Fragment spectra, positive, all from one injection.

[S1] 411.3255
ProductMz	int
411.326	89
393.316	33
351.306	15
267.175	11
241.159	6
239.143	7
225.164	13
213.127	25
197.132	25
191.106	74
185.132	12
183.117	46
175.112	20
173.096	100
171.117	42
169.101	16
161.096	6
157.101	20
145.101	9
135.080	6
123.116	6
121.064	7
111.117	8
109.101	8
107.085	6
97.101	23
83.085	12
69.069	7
Composition C28H43O2+; not identified further. Likely class: Steroids and steroid derivatives. Confidence 1.00. RT 17.4 min.
Assigned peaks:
69.069: C5H9+
83.085: C6H11+
97.101: C7H13+
107.085: C8H11+
109.101: C8H13+
111.117: C8H15+
121.064: C8H9O+
123.116: C9H15+
135.080: C9H11O+
145.101: C11H13+
157.101: C12H13+
161.096: C11H13O+
169.101: C13H13+
171.117: C13H15+
173.096: C12H13O+
175.112: C12H15O+
183.117: C14H15+
185.132: C14H17+
191.106: C12H15O2+
197.132: C15H17+
213.127: C15H17O+ (loss of C13H26O)
239.143: C17H19O+ (loss of C11H24O)
241.159: C17H21O+ (loss of C11H22O)
411.326: C28H43O2+ (precursor)
Structure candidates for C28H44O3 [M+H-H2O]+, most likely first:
Ergosterol peroxide, CC(C)C(C)C=CC(C)C1CCC2C1(C)CCC1C23C=CC2(CC(O)CCC12C)OO3 (0.16)
none of these (0.84)

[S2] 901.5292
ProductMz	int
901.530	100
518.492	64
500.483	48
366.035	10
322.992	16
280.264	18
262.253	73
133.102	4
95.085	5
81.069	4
Not annotated. RT 17.3 min.

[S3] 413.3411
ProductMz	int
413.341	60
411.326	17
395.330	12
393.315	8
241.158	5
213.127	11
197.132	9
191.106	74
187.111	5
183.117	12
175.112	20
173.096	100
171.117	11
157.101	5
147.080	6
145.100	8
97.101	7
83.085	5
Ion C28H45O2+, likely [M+H]+ of C28H44O2; structure open. Likely class: Steroids and steroid derivatives. Confidence 0.94. RT 17.5 min.
Assigned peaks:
83.085: C6H11+
97.101: C7H13+
145.100: C11H13+
147.080: C10H11O+
157.101: C12H13+
171.117: C13H15+
173.096: C12H13O+
175.112: C12H15O+
183.117: C14H15+
187.111: C13H15O+
191.106: C12H15O2+
197.132: C15H17+
213.127: C15H17O+
241.158: C17H21O+ (loss of C11H24O)
395.330: C28H43O+ (loss of H2O)
413.341: C28H45O2+ (precursor)
Structure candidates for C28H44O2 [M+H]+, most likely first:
CC(C)C(C)CCC(C)C1CCC2C3=C(CCC21C)C1(C)CCC(O)CC1=CC3=O (in silico) (0.20)
none of these (0.80)

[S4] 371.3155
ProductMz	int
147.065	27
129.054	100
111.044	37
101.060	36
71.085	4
Di(2-ethylhexyl) adipate, C22H42O4, [M+H]+, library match (level 2). SMILES CCCCC(CC)COC(=O)CCCCC(=O)OCC(CC)CCCC. Belongs to Fatty Acyls. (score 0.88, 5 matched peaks). RT 18.8 min.
Assigned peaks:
71.085: C5H11+
101.060: C5H9O2+
111.044: C6H7O2+
129.054: C6H9O3+
147.065: C6H11O4+

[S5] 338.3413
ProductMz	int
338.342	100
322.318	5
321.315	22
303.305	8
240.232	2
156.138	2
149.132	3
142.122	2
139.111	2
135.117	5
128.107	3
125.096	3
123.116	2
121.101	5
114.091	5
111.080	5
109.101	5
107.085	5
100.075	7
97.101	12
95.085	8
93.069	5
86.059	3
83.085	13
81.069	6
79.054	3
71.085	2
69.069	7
Ion C22H44NO+, likely [M+H]+ of C22H43NO; structure open. Likely class: Fatty Acyls. Confidence 0.97. RT 18.9 min.
Assigned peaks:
69.069: C5H9+
71.085: C5H11+
79.054: C6H7+
81.069: C6H9+
83.085: C6H11+
86.059: C4H8NO+
93.069: C7H9+
95.085: C7H11+
97.101: C7H13+
100.075: C5H10NO+
107.085: C8H11+
109.101: C8H13+
111.080: C7H11O+
114.091: C6H12NO+
121.101: C9H13+
123.116: C9H15+
125.096: C8H13O+
128.107: C7H14NO+
135.117: C10H15+
139.111: C9H15O+ (loss of C13H29N)
142.122: C8H16NO+ (loss of C14H28)
149.132: C11H17+ (loss of C11H27NO)
156.138: C9H18NO+ (loss of C13H26)
303.305: C22H39+ (loss of H2O + NH3)
321.315: C22H41O+ (loss of NH3)
338.342: C22H44NO+ (precursor)

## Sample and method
Species: Montastraea cavernosa
Instrument: impact II
Preparation in this study: Syringe samples from corals extracted with solvent; LC-MS/MS on a Bruker impact II QTOF.
Treatment: control paste
Material: coral syringe sample
Title: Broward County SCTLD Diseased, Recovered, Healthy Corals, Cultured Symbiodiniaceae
